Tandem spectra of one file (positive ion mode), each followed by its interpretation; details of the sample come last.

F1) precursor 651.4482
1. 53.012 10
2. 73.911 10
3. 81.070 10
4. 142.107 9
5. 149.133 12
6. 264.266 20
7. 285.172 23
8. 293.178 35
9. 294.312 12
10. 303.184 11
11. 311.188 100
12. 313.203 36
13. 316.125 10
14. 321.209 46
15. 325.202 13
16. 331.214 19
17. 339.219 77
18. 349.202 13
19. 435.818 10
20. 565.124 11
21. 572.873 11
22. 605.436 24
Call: Unknown. RT = 985 s

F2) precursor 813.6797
1. 86.096 13 "C5H12N+"
2. 124.999 8 "C2H6O4P+"
3. 184.072 100 "C5H15NO4P+"
4. 185.076 11
Call: Level 3: SM 42:2;O2 | C47H93N2O6P | [M+H]+. RT = 985 s

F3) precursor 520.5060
1. 167.054 4
2. 184.072 5
3. 252.267 10 "C17H34N+"
4. 264.267 100 "C18H34N+"
5. 280.262 5
6. 282.278 14 "C18H36NO+"
7. 299.060 6
8. 300.061 6
9. 502.496 7 "C34H64NO+ (H2O lost)"
10. 520.507 10 "C34H66NO2+ precursor"
Call: ceramide; Cer 18:1;O2/16:0; C34H67NO3; [M+H-H2O]+. RT = 986 s

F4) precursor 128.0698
1. 55.054 4 "C4H7+ (C2H3NO2 lost)"
2. 70.065 100 "C4H8N+ (C2H2O2 lost)"
3. 82.064 9 "C5H8N+ (CH2O2 lost)"
4. 83.072 5
5. 100.075 68 "C5H10NO+ (CO lost)"
6. 128.070 15 "C6H10NO2+ precursor"
Call: Composition C6H10NO2+; not identified further. (p = 0.99). RT = 986 s.
Possible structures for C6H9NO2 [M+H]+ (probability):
5,6,7,7a-tetrahydro-3H-pyrrolo[1,2-c][1,3]oxazol-1-one, O=C1OCN2CCCC12 (0.21)
none of these (0.79)

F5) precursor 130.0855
1. 55.054 33 "C4H7+ (C2H5NO2 lost)"
2. 56.049 26 "C3H6N+ (C3H6O2 lost)"
3. 57.069 5 "C4H9+ (C2H3NO2 lost)"
4. 57.934 4
5. 58.942 4
6. 67.054 5 "C5H7+ (CH5NO2 lost)"
7. 70.064 5 "C4H8N+ (C2H4O2 lost)"
8. 72.080 11 "C4H10N+ (C2H2O2 lost)"
9. 82.064 7 "C5H8N+ (CH4O2 lost)"
10. 84.044 31 "C4H6NO+ (C2H6O lost)"
11. 84.080 100 "C5H10N+ (CH2O2 lost)"
12. 88.111 4
13. 102.090 5 "C5H12NO+ (CO lost)"
14. 103.053 5
15. 116.971 7
16. 130.085 8 "C6H12NO2+ precursor"
Call: Composition C6H12NO2+; not identified further. (p = 1.00). RT = 987 s

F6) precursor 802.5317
1. 55.054 6 "C4H7+"
2. 67.054 11 "C5H7+"
3. 69.069 7 "C5H9+"
4. 71.072 9
5. 79.054 8 "C6H7+"
6. 81.069 7 "C6H9+"
7. 83.085 6 "C6H11+"
8. 86.096 69 "C5H12N+"
9. 91.054 9 "C7H7+"
10. 93.069 9 "C7H9+"
11. 95.085 12 "C7H11+"
12. 105.069 6 "C8H9+"
13. 121.101 6 "C9H13+"
14. 124.999 8
15. 146.981 98 "C2H5NaO4P+"
16. 184.072 100
17. 185.076 15
18. 311.257 7
19. 343.193 6
20. 597.485 8
21. 619.468 51 "C41H63O4+ (C3H15NNaO4P lost)"
22. 743.458 7 "C41H69NaO8P+ (C3H9N lost)"
Call: Composition C44H78NNaO8P+; not identified further. Likely class: Glycerophospholipids. (p = 0.97). RT = 987 s

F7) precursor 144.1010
1. 53.038 11 "C4H5+ (C3H9NO2 lost)"
2. 55.054 29 "C4H7+ (C3H7NO2 lost)"
3. 56.049 77 "C3H6N+ (C4H8O2 lost)"
4. 57.069 10 "C4H9+ (C3H5NO2 lost)"
5. 68.049 15 "C4H6N+ (C3H8O2 lost)"
6. 69.069 79 "C5H9+ (C2H5NO2 lost)"
7. 70.064 60 "C4H8N+ (C3H6O2 lost)"
8. 84.044 42 "C4H6NO+ (C3H8O lost)"
9. 84.080 13 "C5H10N+ (C2H4O2 lost)"
10. 86.059 18 "C4H8NO+ (C3H6O lost)"
11. 86.096 19 "C5H12N+ (C2H2O2 lost)"
12. 88.038 100 "C3H6NO2+ (C4H8 lost)"
13. 96.043 15 "C5H6NO+ (C2H8O lost)"
14. 98.059 77 "C5H8NO+ (C2H6O lost)"
15. 98.095 94 "C6H12N+ (CH2O2 lost)"
16. 115.053 24
17. 116.061 18
18. 116.070 9 "C5H10NO2+ (C2H4 lost)"
19. 116.106 21 "C6H14NO+ (CO lost)"
20. 126.054 19
21. 129.994 14
22. 144.101 15 "C7H14NO2+ precursor"
Call: Composition C7H14NO2+; not identified further. (p = 0.99). RT = 988 s

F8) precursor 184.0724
1. 60.080 20 "C3H10N+ (C2H5O4P lost)"
2. 71.072 14
3. 86.096 100 "C5H12N+ (H3PO4 lost)"
4. 98.983 26 "H4O4P+ (C5H11N lost)"
5. 104.106 6 "C5H14NO+ (HPO3 lost)"
6. 124.999 84 "C2H6O4P+ (C3H9N lost)"
7. 184.072 50 "C5H15NO4P+ precursor"
Call: Composition C5H15NO4P+; not identified further. Possibly formed in the source. (p = 1.00). RT = 988 s

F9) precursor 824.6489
1. 86.096 17 "C5H12N+"
2. 124.999 10 "C2H6O4P+"
3. 184.072 100 "C5H15NO4P+"
4. 185.076 18
5. 186.077 7
Call: Likely formula C48H90NO7P ([M+H]+, ion C48H91NO7P+). Likely class: Glycerophospholipids. (p = 0.95). RT = 989 s

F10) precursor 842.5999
1. 55.054 8 "C4H7+"
2. 57.033 17 "C3H5O+"
3. 57.069 61 "C4H9+"
4. 71.073 12
5. 71.085 45 "C5H11+"
6. 85.100 29 "C6H13+"
7. 86.096 79 "C5H12N+"
8. 87.099 7
9. 119.085 7 "C9H11+"
10. 146.981 79 "C2H5NaO4P+"
11. 184.072 100
12. 185.076 12
13. 198.967 10
14. 247.806 6
15. 500.270 7 "C23H44NNaO7P+"
16. 528.305 7 "C27H47NO7P+"
17. 660.535 19
18. 784.527 26
Call: Composition C48H86NNaO7P+; not identified further. This ion alone may not settle the call. (p = 0.90). RT = 989 s

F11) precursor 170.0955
1. 65.038 6 "C5H5+ (C7H7N lost)"
2. 92.049 44 "C6H6N+ (C6H6 lost)"
3. 93.056 83 "C6H7N+•"
4. 153.069 5 "C12H9+ (NH3 lost)"
5. 170.095 100 "C12H12N+ precursor"
Call: Composition C12H12N+; not identified further. Likely class: Benzene and substituted derivatives. (p = 1.00). RT = 989 s

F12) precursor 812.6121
1. 86.096 13 "C5H12N+"
2. 124.999 8 "C2H6O4P+"
3. 184.072 100 "C5H15NO4P+"
4. 185.076 17
Call: Fragments are those of a phosphatidylcholine. Mass fits PC 38:3, C46H86NO8P, as [M+H]+. RT = 990 s

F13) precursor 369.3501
1. 57.069 36 "C4H9+"
2. 67.054 24 "C5H7+"
3. 69.069 28 "C5H9+"
4. 71.085 27 "C5H11+"
5. 81.069 58 "C6H9+"
6. 83.085 30 "C6H11+"
7. 93.069 27 "C7H9+"
8. 95.085 70 "C7H11+"
9. 97.100 24 "C7H13+"
10. 105.069 23 "C8H9+"
11. 107.085 29 "C8H11+"
12. 109.100 69 "C8H13+"
13. 119.084 28 "C9H11+"
14. 121.100 35 "C9H13+"
15. 123.116 24 "C9H15+"
16. 133.100 25 "C10H13+"
17. 135.116 50 "C10H15+"
18. 147.116 84 "C11H15+"
19. 149.131 31 "C11H17+"
20. 161.131 66 "C12H17+"
21. 175.147 26 "C13H19+ (C14H26 lost)"
22. 369.350 100 "C27H45+ precursor"
Call: Composition C27H45+; not identified further. Likely class: Steroids and steroid derivatives. (p = 1.00). RT = 992 s

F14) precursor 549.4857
1. 55.054 28 "C4H7+"
2. 57.069 79 "C4H9+"
3. 67.054 39 "C5H7+"
4. 69.069 51 "C5H9+"
5. 71.085 54 "C5H11+"
6. 79.053 7 "C6H7+"
7. 81.069 63 "C6H9+"
8. 83.085 57 "C6H11+"
9. 85.100 41 "C6H13+"
10. 93.069 14 "C7H9+"
11. 95.085 73 "C7H11+"
12. 97.100 30 "C7H13+"
13. 109.100 38 "C8H13+"
14. 111.116 10 "C8H15+"
15. 121.100 25 "C9H13+"
16. 123.116 19 "C9H15+"
17. 135.116 20 "C10H15+"
18. 137.131 13 "C10H17+"
19. 149.131 12 "C11H17+"
20. 237.220 16 "C16H29O+"
21. 239.236 13 "C16H31O+"
22. 549.485 100 "C35H65O4+ precursor"
Call: Likely formula C35H66O5 ([M+H-H2O]+, ion C35H65O4+). Likely class: Glycerolipids. (p = 0.97). RT = 993 s

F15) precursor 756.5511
1. 86.096 12 "C5H12N+"
2. 124.999 7 "C2H6O4P+"
3. 184.072 100 "C5H15NO4P+"
4. 185.076 19
5. 186.077 8
Call: Fragments are those of a phosphatidylcholine. Mass fits PC 34:3, C42H78NO8P, as [M+H]+. RT = 993 s

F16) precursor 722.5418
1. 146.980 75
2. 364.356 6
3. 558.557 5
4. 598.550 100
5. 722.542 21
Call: Unknown. RT = 994 s

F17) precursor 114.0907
1. 51.940 9
2. 54.033 4 "C3H4N+ (C3H8O lost)"
3. 55.017 7 "C3H3O+ (C3H9N lost)"
4. 55.054 5 "C4H7+ (C2H5NO lost)"
5. 56.049 5 "C3H6N+ (C3H6O lost)"
6. 58.028 3 "C2H4NO+ (C4H8 lost)"
7. 58.065 3 "C3H8N+ (C3H4O lost)"
8. 68.049 21 "C4H6N+ (C2H6O lost)"
9. 69.069 6 "C5H9+ (CH3NO lost)"
10. 70.064 19 "C4H8N+ (C2H4O lost)"
11. 71.048 10 "C4H7O+ (C2H5N lost)"
12. 72.044 6 "C3H6NO+ (C3H6 lost)"
13. 79.053 5 "C6H7+ (H2O + NH3 lost)"
14. 82.028 7
15. 84.080 17 "C5H10N+ (CH2O lost)"
16. 86.059 6 "C4H8NO+ (C2H4 lost)"
17. 86.071 8
18. 86.096 2 "C5H12N+ (CO lost)"
19. 96.080 4 "C6H10N+ (H2O lost)"
20. 114.090 100 "C6H12NO+ precursor"
Call: Composition C6H12NO+; not identified further. (p = 1.00). RT = 995 s

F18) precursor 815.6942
1. 86.096 16 "C5H12N+"
2. 124.999 9 "C2H6O4P+"
3. 184.072 100 "C5H15NO4P+"
4. 185.076 11
5. 186.077 5
Call: Level 3: SM 42:1;O2 | C47H95N2O6P | [M+H]+. RT = 996 s

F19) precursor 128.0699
1. 55.054 5 "C4H7+ (C2H3NO2 lost)"
2. 70.064 100 "C4H8N+ (C2H2O2 lost)"
3. 82.064 8 "C5H8N+ (CH2O2 lost)"
4. 83.072 5
5. 100.075 68 "C5H10NO+ (CO lost)"
6. 128.070 14 "C6H10NO2+ precursor"
Call: Composition C6H10NO2+; not identified further. (p = 0.99). RT = 997 s.
Possible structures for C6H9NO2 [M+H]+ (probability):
5,6,7,7a-tetrahydro-3H-pyrrolo[1,2-c][1,3]oxazol-1-one, O=C1OCN2CCCC12 (0.21)
none of these (0.79)

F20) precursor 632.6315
1. 82.064 6 "C5H8N+"
2. 252.268 7
3. 253.271 6
4. 264.268 69 "C18H34N+"
5. 265.271 100
6. 266.274 33
7. 282.278 10 "C18H36NO+"
8. 283.281 13
9. 284.286 5
Call: Lipid: Cer 18:1;O2/24:0 (C42H83NO3, [M+H-H2O]+). Double-bond positions are not determined. RT = 998 s

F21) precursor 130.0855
1. 55.054 36 "C4H7+ (C2H5NO2 lost)"
2. 56.049 26 "C3H6N+ (C3H6O2 lost)"
3. 57.069 5 "C4H9+ (C2H3NO2 lost)"
4. 70.064 5 "C4H8N+ (C2H4O2 lost)"
5. 72.080 14 "C4H10N+ (C2H2O2 lost)"
6. 82.064 5 "C5H8N+ (CH4O2 lost)"
7. 84.044 31 "C4H6NO+ (C2H6O lost)"
8. 84.080 100 "C5H10N+ (CH2O2 lost)"
9. 88.111 4
10. 102.090 7 "C5H12NO+ (CO lost)"
11. 103.053 5
12. 116.971 5
13. 130.085 7 "C6H12NO2+ precursor"
Call: Composition C6H12NO2+; not identified further. (p = 1.00). RT = 998 s

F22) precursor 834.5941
1. 57.069 4 "C4H9+"
2. 67.054 5 "C5H7+"
3. 71.072 8
4. 71.085 6 "C5H11+"
5. 81.069 6 "C6H9+"
6. 86.096 45 "C5H12N+"
7. 95.085 7 "C7H11+"
8. 104.106 5 "C5H14NO+"
9. 124.999 8 "C2H6O4P+"
10. 146.981 49
11. 184.072 100 "C5H15NO4P+"
12. 185.075 6
13. 186.077 4
14. 651.533 14 "C46H69NO+•"
15. 775.528 5
Call: [M+H]+ of PC 40:6, C48H84NO8P. (p = 0.95). RT = 998 s

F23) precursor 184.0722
1. 60.080 20 "C3H10N+ (C2H5O4P lost)"
2. 71.072 12
3. 86.096 100 "C5H12N+ (H3PO4 lost)"
4. 98.983 21 "H4O4P+ (C5H11N lost)"
5. 104.106 5 "C5H14NO+ (HPO3 lost)"
6. 124.999 81 "C2H6O4P+ (C3H9N lost)"
7. 184.072 61 "C5H15NO4P+ precursor"
Call: Composition C5H15NO4P+; not identified further. Possibly formed in the source. (p = 1.00). RT = 999 s

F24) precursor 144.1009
1. 55.054 27 "C4H7+ (C3H7NO2 lost)"
2. 56.049 79 "C3H6N+ (C4H8O2 lost)"
3. 57.033 8 "C3H5O+ (C4H9NO lost)"
4. 57.069 8 "C4H9+ (C3H5NO2 lost)"
5. 60.044 9 "C2H6NO+ (C5H8O lost)"
6. 68.049 17 "C4H6N+ (C3H8O2 lost)"
7. 69.069 91 "C5H9+ (C2H5NO2 lost)"
8. 70.064 72 "C4H8N+ (C3H6O2 lost)"
9. 84.044 42 "C4H6NO+ (C3H8O lost)"
10. 84.080 15 "C5H10N+ (C2H4O2 lost)"
11. 86.059 16 "C4H8NO+ (C3H6O lost)"
12. 86.096 27 "C5H12N+ (C2H2O2 lost)"
13. 88.039 100 "C3H6NO2+ (C4H8 lost)"
14. 96.044 10 "C5H6NO+ (C2H8O lost)"
15. 98.059 79 "C5H8NO+ (C2H6O lost)"
16. 98.096 96 "C6H12N+ (CH2O2 lost)"
17. 115.053 21
18. 116.061 15
19. 116.106 20 "C6H14NO+ (CO lost)"
20. 126.054 17
21. 129.995 14
22. 144.101 15 "C7H14NO2+ precursor"
Call: Composition C7H14NO2+; not identified further. (p = 0.99). RT = 999 s

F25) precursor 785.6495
1. 86.096 16 "C5H12N+"
2. 124.999 9 "C2H6O4P+"
3. 184.072 100 "C5H15NO4P+"
4. 185.076 17
5. 186.077 5
Call: SM 40:2;O2, C45H89N2O6P, [M+H]+; sphingomyelin by its class-specific fragments. RT = 1000 s

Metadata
Sample origin: Homo sapiens
MS platform: Orbitrap Fusion Lumos
Group: suite 3 material A
Method: C18 HSS T3, positive mode
Extract: cold ethanol protein precipitation
Material: plasma (NIST RM 8231 suite)
Study: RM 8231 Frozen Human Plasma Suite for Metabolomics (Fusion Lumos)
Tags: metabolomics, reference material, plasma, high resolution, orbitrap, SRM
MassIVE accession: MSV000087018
